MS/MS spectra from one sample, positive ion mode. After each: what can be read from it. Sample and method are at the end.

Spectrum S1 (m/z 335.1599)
275.1384 Th / 9999 "C15H19N2O3+ (C2H4O2 lost)"; 257.1285 Th / 2333 "C15H17N2O2+ (C2H6O3 lost)"; 317.1497 Th / 2239 "C17H21N2O4+ (H2O lost)"; 276.1262 Th / 1727; 229.1322 Th / 1625 "C14H17N2O+"; 143.1193 Th / 1008; 120.0803 Th / 967 "C8H10N+"; 230.1220 Th / 837; 216.1269 Th / 780; 275.1090 Th / 760
Annotation: Ion formula probably C17H23N2O5+. Retention 163 s.

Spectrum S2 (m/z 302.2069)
143.1172 Th / 9999 "C7H15N2O+"; 86.0966 Th / 8774 "C5H12N+"; 180.1022 Th / 1175; 226.0865 Th / 625; 130.0838 Th / 563; 143.0859 Th / 550 "C11H11+"; 227.1111 Th / 489; 108.0541 Th / 482
Annotation: Ion C14H28N3O4+, likely [M+H]+ of C14H27N3O4; structure open. Retention 180 s.
Chance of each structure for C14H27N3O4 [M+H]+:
- 0.17 Gly-Ile-Ile, CCC(C)C(NC(=O)C(NC(=O)CN)C(C)CC)C(=O)O
- 0.05 Gly-Leu-Ile, CCC(C)C(NC(=O)C(CC(C)C)NC(=O)CN)C(=O)O
- 0.04 Gly-Ile-Leu, CCC(C)C(NC(=O)CN)C(=O)NC(CC(C)C)C(=O)O
- 0.74 not listed

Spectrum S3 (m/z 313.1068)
253.0848 Th / 9999 "C16H13O3+ (C2H4O2 lost)"; 211.0751 Th / 9086 "C14H11O2+"; 277.0854 Th / 7319 "C18H13O3+ (2 H2O lost)"; 267.1019 Th / 4489 "C17H15O3+ (CH2O2 lost)"; 147.0430 Th / 3857 "C9H7O2+"; 295.0940 Th / 3701; 249.0914 Th / 2529 "C17H13O2+ (CH2O2 + H2O lost)"; 278.0891 Th / 1960; 121.0288 Th / 1863 "C7H5O2+"; 188.0702 Th / 1422
Annotation: The ion is C18H17O5+. Retention 203 s.

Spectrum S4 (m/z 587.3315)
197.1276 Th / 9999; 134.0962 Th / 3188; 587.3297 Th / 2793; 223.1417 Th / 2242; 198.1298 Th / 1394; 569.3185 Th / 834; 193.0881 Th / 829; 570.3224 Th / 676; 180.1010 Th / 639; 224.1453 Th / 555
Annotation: Unassigned. Retention 210 s.

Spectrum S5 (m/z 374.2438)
232.1332 Th / 9999 "C14H18NO2+"; 249.1594 Th / 7543 "C14H21N2O2+"; 206.1172 Th / 6825 "C12H16NO2+"; 220.1328 Th / 4282 "C13H18NO2+"; 194.1171 Th / 2595 "C11H16NO2+"; 233.1369 Th / 1946; 250.1624 Th / 1468; 180.1021 Th / 897 "C10H14NO2+"; 160.1114 Th / 864 "C11H14N+"; 207.1215 Th / 800
Annotation: Ion C21H32N3O3+, likely [M+H]+ of C21H31N3O3; structure open. Retention 216 s.

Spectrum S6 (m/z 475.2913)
229.1538 Th / 9999 "C11H21N2O3+"; 120.0808 Th / 4470 "C8H10N+"; 307.1308 Th / 2261; 230.1585 Th / 1786; 290.1034 Th / 1455; 180.1005 Th / 1427 "C10H14NO2+"; 70.0654 Th / 1317 "C4H8N+"; 219.1476 Th / 1308 "C13H19N2O+"; 244.0929 Th / 685 "C9H14N3O5+"; 352.1491 Th / 621
Annotation: Ion C25H39N4O5+, likely [M+H]+ of C25H38N4O5; structure open. Retention 219 s.
Chance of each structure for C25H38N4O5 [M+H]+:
- 0.12 CCC(C)C(NC(=O)C1CCCN1C(=O)C(Cc1ccccc1)NC(=O)C(N)C(C)C)C(=O)O (in silico)
- 0.05 CC(C)CC(NC(=O)C1CCCN1C(=O)C(Cc1ccccc1)NC(=O)C(N)C(C)C)C(=O)O (in silico)
- 0.83 not listed

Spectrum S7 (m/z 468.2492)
344.1721 Th / 9999 "C19H24N2O4+•"; 345.1756 Th / 2424; 285.1586 Th / 2358 "C17H21N2O2+"; 343.1652 Th / 1603 "C19H23N2O4+"; 468.2459 Th / 723 "C26H34N3O5+ (precursor)"; 271.1414 Th / 441
Annotation: The ion is C26H34N3O5+. Possibly formed in the source. Retention 231 s.

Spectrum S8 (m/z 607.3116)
359.1588 Th / 9999 "C19H23N2O5+"; 360.1629 Th / 2724; 358.1517 Th / 2496 "C19H22N2O5+•"; 482.2295 Th / 2208; 465.2251 Th / 1428 "C28H33O6+"; 464.2183 Th / 1291; 466.2333 Th / 862 "C26H32N3O5+"; 331.1647 Th / 652 "C18H23N2O4+"; 483.2266 Th / 480 "C30H31N2O4+"; 589.3000 Th / 467 "C33H41N4O6+ (H2O lost)"
Annotation: Ion C33H43N4O7+, likely [M+H]+ of C33H42N4O7; structure open. Class: Tetrapyrroles and derivatives. Retention 233 s.

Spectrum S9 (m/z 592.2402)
343.1645 Th / 9999; 344.1682 Th / 2580; 466.2332 Th / 1257; 292.0953 Th / 1121 "C18H14NO3+"; 467.2352 Th / 1011; 345.1710 Th / 495; 589.3035 Th / 489
Annotation: The ion is C33H35N3NaO6+. This ion alone may not settle the call. Retention 241 s.

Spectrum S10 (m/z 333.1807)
257.1644 Th / 9999 "C16H21N2O+ (C2H4O3 lost)"; 245.1280 Th / 6313 "C14H17N2O2+ (C4H8O2 lost)"; 243.1479 Th / 5771 "C15H19N2O+ (C3H6O3 lost)"; 302.1616 Th / 4108 "C17H22N2O3+•"; 301.1546 Th / 2597 "C17H21N2O3+ (CH4O lost)"; 260.1508 Th / 2420 "C15H20N2O2+•"; 287.1384 Th / 1930 "C16H19N2O3+ (C2H6O lost)"; 227.1181 Th / 1919 "C14H15N2O+"; 228.1245 Th / 1835 "C14H16N2O+•"; 213.1012 Th / 1708 "C13H13N2O+"
Annotation: Ion C18H25N2O4+, likely [M+H]+ of C18H24N2O4; structure open. Retention 249 s.

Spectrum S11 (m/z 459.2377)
381.2064 Th / 9999 "C24H29O4+ (C2H6O3 lost)"; 95.0488 Th / 9867 "C6H7O+"; 399.2154 Th / 7626 "C24H31O5+ (C2H4O2 lost)"; 339.1953 Th / 6860 "C22H27O3+"; 363.1941 Th / 6230 "C24H27O3+ (C2H8O4 lost)"; 321.1850 Th / 4938 "C22H25O2+"; 459.2390 Th / 3806 "C26H35O7+ (precursor)"; 337.1803 Th / 3520 "C22H25O3+"; 293.1902 Th / 3376 "C21H25O+"; 335.1980 Th / 3337 "C23H27O2+"
Annotation: The ion is C26H35O7+. Retention 269 s.

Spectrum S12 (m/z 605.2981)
166.0859 Th / 9999 "C9H12NO2+"; 480.2136 Th / 5473; 299.1382 Th / 4814 "C17H19N2O3+"; 587.2879 Th / 3444 "C33H39N4O6+ (H2O lost)"; 481.2155 Th / 2829; 452.2190 Th / 2768; 291.1699 Th / 2362 "C16H23N2O3+"; 301.1533 Th / 2157 "C17H21N2O3+"; 462.2052 Th / 2076 "C31H28NO3+"; 148.0762 Th / 2038 "C9H10NO+"
Annotation: Ion C33H41N4O7+, likely [M+H]+ of C33H40N4O7; structure open. Retention 280 s.

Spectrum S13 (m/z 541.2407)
541.2402 Th / 9999 "C28H38NaO9+ (precursor)"; 481.2198 Th / 8896; 482.2231 Th / 2702; 523.2296 Th / 2230 "C28H36NaO8+ (H2O lost)"; 463.2073 Th / 2059 "C26H32NaO6+ (C2H6O3 lost)"; 524.2319 Th / 943; 437.2281 Th / 625 "C25H34NaO5+"; 419.2185 Th / 619; 539.2277 Th / 613; 464.2122 Th / 491
Annotation: Ion C28H38NaO9+, likely [M+Na]+ of C28H38O9; structure open. Retention 284 s.

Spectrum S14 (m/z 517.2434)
185.0959 Th / 9999 "C13H13O+"; 245.1174 Th / 4982 "C15H17O3+"; 199.1108 Th / 4743 "C14H15O+"; 237.1262 Th / 3989 "C17H17O+"; 173.0967 Th / 3628; 223.1102 Th / 3374 "C16H15O+"; 351.1947 Th / 3069 "C23H27O3+"; 361.1804 Th / 3017; 379.1905 Th / 3010 "C24H27O4+"; 333.1852 Th / 2644 "C23H25O2+"
Annotation: Ion C28H37O9+, likely [M+H]+ of C28H36O9; structure open. Retention 287 s.

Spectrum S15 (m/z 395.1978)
289.1539 Th / 9999 "C16H21N2O3+"; 229.1334 Th / 5883 "C14H17N2O+"; 107.0488 Th / 2995 "C7H7O+"; 290.1576 Th / 1560; 230.1373 Th / 1097; 271.1445 Th / 986 "C16H19N2O2+"; 152.0701 Th / 780 "C8H10NO2+"; 134.0628 Th / 418
Annotation: Ion C23H27N2O4+, likely [M+H]+ of C23H26N2O4; structure open. Retention 295 s.

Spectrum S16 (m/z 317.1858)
257.1638 Th / 9999 "C16H21N2O+ (C2H4O2 lost)"; 317.1842 Th / 3613 "C18H25N2O3+ (precursor)"; 229.1330 Th / 2944 "C14H17N2O+ (C4H8O2 lost)"; 244.1572 Th / 1629 "C15H20N2O+•"; 228.1245 Th / 1593 "C14H16N2O+•"; 258.1689 Th / 1409; 273.1223 Th / 1302 "C15H17N2O3+ (C3H8 lost)"; 162.0913 Th / 1207 "C10H12NO+"; 242.1396 Th / 1188 "C15H18N2O+•"; 180.1014 Th / 1096 "C10H14NO2+"
Annotation: Ion C18H25N2O3+, likely [M+H]+ of C18H24N2O3; structure open. Retention 297 s.

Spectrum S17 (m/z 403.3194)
385.3115 Th / 9999; 213.1636 Th / 4794 "C16H21+"; 253.1955 Th / 4023; 145.1006 Th / 3659 "C11H13+"; 199.1471 Th / 3156 "C15H19+"; 159.1161 Th / 3039 "C12H15+"; 147.1159 Th / 2961 "C11H15+"; 386.3129 Th / 2917; 227.1800 Th / 2676 "C17H23+"; 185.1325 Th / 2228 "C14H17+"
Annotation: C26H46O5, [M+H-2H2O]+, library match (level 2). SMILES CC(CCC(O)CCO)C1CCC2C3C(O)CC4CC(O)CCC4(C)C3CC(O)C12C. Retention 304 s.

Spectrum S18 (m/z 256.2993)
256.3001 Th / 9999 "C17H38N+ (precursor)"; 144.1740 Th / 3393 "C9H22N+"; 199.0692 Th / 629; 186.2182 Th / 594; 145.1795 Th / 488
Annotation: The ion is C17H38N+. Retention 331 s.

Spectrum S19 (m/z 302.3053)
302.3055 Th / 9999 "C18H40NO2+ (precursor)"; 284.2932 Th / 1328 "C18H38NO+ (H2O lost)"; 106.0871 Th / 557; 88.0749 Th / 396; 258.2782 Th / 360 "C16H36NO+ (C2H4O lost)"; 102.0921 Th / 204
Annotation: The ion is C18H40NO2+. Retention 346 s.

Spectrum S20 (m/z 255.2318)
93.0699 Th / 9999 "C7H9+"; 107.0854 Th / 9106 "C8H11+"; 95.0855 Th / 7714 "C7H11+"; 121.1007 Th / 7577 "C9H13+"; 83.0857 Th / 7153 "C6H11+"; 135.1167 Th / 6166 "C10H15+"; 81.0701 Th / 5883 "C6H9+"; 69.0699 Th / 5776 "C5H9+"; 97.0647 Th / 5761 "C6H9O+"; 149.1322 Th / 5102
Annotation: The ion is C16H31O2+. Class: Fatty Acyls. Retention 380 s.

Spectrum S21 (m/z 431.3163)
271.2054 Th / 9999 "C19H27O+"; 253.1951 Th / 6176 "C19H25+"; 255.2069 Th / 1805; 272.2076 Th / 1730; 159.1175 Th / 1693; 273.2211 Th / 1642 "C19H29O+"; 157.0995 Th / 1516; 413.3031 Th / 1424 "C27H41O3+ (H2O lost)"; 175.1114 Th / 1361 "C12H15O+"; 147.1169 Th / 1257 "C11H15+"
Annotation: Ion C27H43O4+, likely [M+H]+ of C27H42O4; structure open. Class: Steroids and steroid derivatives. Retention 398 s.

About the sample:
Species: Homo sapiens
MS platform: maXis
Preparation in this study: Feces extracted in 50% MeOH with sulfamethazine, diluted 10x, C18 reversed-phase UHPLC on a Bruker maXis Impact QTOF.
Method: C18 RP-UHPLC, Bruker maXis Impact
Clinical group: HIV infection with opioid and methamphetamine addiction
Treatment: no buffer
Material: feces
Extract: 50% methanol
Dataset: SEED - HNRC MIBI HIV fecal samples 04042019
